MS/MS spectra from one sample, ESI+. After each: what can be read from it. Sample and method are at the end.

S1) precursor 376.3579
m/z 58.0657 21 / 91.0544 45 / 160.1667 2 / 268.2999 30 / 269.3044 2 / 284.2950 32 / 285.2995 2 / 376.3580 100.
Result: C25H46NO+; most likely C25H46NO as [M]+. No structure assigned. Class: Benzene and substituted derivatives. tR 7.1 min.
Possible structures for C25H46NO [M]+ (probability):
  benzyl-(2-hydroxyhexadecyl)-dimethylazanium, CCCCCCCCCCCCCCC(O)C[N+](C)(C)Cc1ccccc1 (46%)
  other (54%)
Peaks:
  m/z 58.0657 C3H8N+
  m/z 91.0544 C7H7+
  m/z 268.2999 C18H38N+ (C7H8O lost)
  m/z 284.2950 C18H38NO+ (C7H8 lost)
  m/z 376.3580 precursor

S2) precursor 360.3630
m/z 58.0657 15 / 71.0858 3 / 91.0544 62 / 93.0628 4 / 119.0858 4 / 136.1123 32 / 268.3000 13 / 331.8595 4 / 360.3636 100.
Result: Composition C25H46N+; not identified further. tR 7.2 min.
Peaks:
  m/z 58.0657 C3H8N+
  m/z 71.0858 C5H11+
  m/z 91.0544 C7H7+
  m/z 119.0858 C9H11+
  m/z 136.1123 C9H14N+
  m/z 268.3000 C18H38N+ (C7H8 lost)
  m/z 360.3636 precursor

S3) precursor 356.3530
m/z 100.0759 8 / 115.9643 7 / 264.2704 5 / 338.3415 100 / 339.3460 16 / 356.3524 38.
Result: C22H46NO2+; most likely C22H45NO2 as [M+H]+. No structure assigned. tR 7.2 min.
Peaks:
  m/z 100.0759 C5H10NO+
  m/z 338.3415 C22H44NO+ (H2O lost)
  m/z 356.3524 precursor

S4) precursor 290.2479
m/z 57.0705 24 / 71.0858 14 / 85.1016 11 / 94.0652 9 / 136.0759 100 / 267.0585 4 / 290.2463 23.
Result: C19H32NO+; most likely C19H31NO as [M+H]+. No structure assigned. tR 7.3 min.
Peaks:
  m/z 57.0705 C4H9+
  m/z 71.0858 C5H11+
  m/z 85.1016 C6H13+
  m/z 94.0652 C6H8N+ (C13H24O lost)
  m/z 136.0759 C8H10NO+ (C11H22 lost)
  m/z 290.2463 precursor

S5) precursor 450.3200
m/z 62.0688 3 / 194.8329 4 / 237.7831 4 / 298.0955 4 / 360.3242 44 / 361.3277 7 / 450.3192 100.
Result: Lipid CAR 17:1;O (C24H45NO5, [M+Na]+); chains and positions are not fixed. Another ion of the same compound would help confirm this. tR 7.5 min.
Peaks:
  m/z 360.3242 C22H43NNaO+ (C2H2O4 lost)
  m/z 450.3192 precursor

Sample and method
Sample origin: Mus musculus
Mass spectrometer: Q Exactive
Run details: method: C18 reverse phase, positive ESI, Q Exactive; extract: methanol-water (1:1); sex: female; material: uterus
Dataset: ABX 3D Mouse Plates 17-21
Repository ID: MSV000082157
